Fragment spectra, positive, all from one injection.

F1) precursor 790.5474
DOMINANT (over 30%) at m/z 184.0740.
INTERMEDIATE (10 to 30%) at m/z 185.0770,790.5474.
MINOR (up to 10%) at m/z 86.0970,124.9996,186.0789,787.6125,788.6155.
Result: Likely formula C42H80NO10P ([M+H]+, ion C42H81NO10P+). Likely class: Glycerophospholipids. Elutes at 8.8 min.
Fragment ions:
  m/z 184.0740 C12H10NO+
  m/z 790.5474 C42H81NO10P+ (precursor)

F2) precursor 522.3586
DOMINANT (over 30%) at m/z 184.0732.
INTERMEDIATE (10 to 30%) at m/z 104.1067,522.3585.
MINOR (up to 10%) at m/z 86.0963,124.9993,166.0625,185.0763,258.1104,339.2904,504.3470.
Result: The ion is C26H53NO7P+. Likely class: Glycerophospholipids. Elutes at 7.2 min.
Fragment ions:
  m/z 86.0963 C5H12N+
  m/z 104.1067 C5H14NO+
  m/z 124.9993 C2H6O4P+

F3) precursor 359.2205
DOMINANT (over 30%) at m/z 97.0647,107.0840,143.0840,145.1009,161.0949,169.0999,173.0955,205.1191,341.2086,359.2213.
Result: Likely formula C22H30O4 ([M+H]+, ion C22H31O4+). Likely class: Steroids and steroid derivatives. Elutes at 5.2 min.
Ranked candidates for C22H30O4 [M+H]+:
  Canrenoic acid, CC12CCC(=O)C=C1C=CC1C2CCC2(C)C1CCC2(O)CCC(=O)O 0.12
  CC12CCC(=O)CC1=CCC1C2C(O)CC2(C)C1CCC21CCC(=O)O1 0.07
  CC1C2CCC3=CC(=O)CCC3(C)C23OC3CC1(C)C1(C)CCC(=O)O1 0.05
  none of these 0.76
Fragment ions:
  m/z 97.0647 C6H9O+
  m/z 107.0840 C8H11+
  m/z 143.0840 C11H11+
  m/z 145.1009 C11H13+
  m/z 161.0949 C11H13O+ loss of C11H18O3
  m/z 169.0999 C13H13+ loss of C9H18O4
  m/z 173.0955 C12H13O+ loss of C10H18O3
  m/z 205.1191 C13H17O2+ loss of C9H14O2
  m/z 341.2086 C22H29O3+ loss of H2O
  m/z 359.2213 C22H31O4+ (precursor)

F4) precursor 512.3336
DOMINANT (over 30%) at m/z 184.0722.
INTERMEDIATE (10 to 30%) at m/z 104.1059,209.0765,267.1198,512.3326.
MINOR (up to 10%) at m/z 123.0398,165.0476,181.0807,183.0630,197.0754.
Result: The ion is C24H51NO8P+. Elutes at 5.6 min.
Fragment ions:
  m/z 104.1059 C5H14NO+
  m/z 183.0630 C9H11O4+
  m/z 267.1198 C14H19O5+
  m/z 512.3326 C24H51NO8P+ (precursor)

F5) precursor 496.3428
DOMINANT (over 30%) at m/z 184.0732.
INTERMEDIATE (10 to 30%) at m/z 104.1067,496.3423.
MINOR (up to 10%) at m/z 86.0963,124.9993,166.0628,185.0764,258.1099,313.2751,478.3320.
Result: The ion is C24H51NO7P+. Likely class: Glycerophospholipids. Elutes at 7.0 min.
Fragment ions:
  m/z 86.0963 C5H12N+
  m/z 104.1067 C5H14NO+
  m/z 124.9993 C2H6O4P+

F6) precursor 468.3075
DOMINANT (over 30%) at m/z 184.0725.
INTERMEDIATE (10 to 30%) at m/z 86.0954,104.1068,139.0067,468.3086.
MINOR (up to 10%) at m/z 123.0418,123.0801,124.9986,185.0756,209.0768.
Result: The ion is C22H47NO7P+. Likely class: Glycerophospholipids. Elutes at 6.4 min.
Fragment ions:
  m/z 86.0954 C5H12N+
  m/z 104.1068 C5H14NO+
  m/z 124.9986 C2H6O4P+
  m/z 468.3086 C22H47NO7P+ (precursor)

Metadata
Organism listed for the study: Homo sapiens
MS platform: maXis
Method: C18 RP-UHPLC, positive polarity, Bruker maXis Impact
Extract: ethanol
Project: CIAO C18-LC-MS/MS Positive Polarity
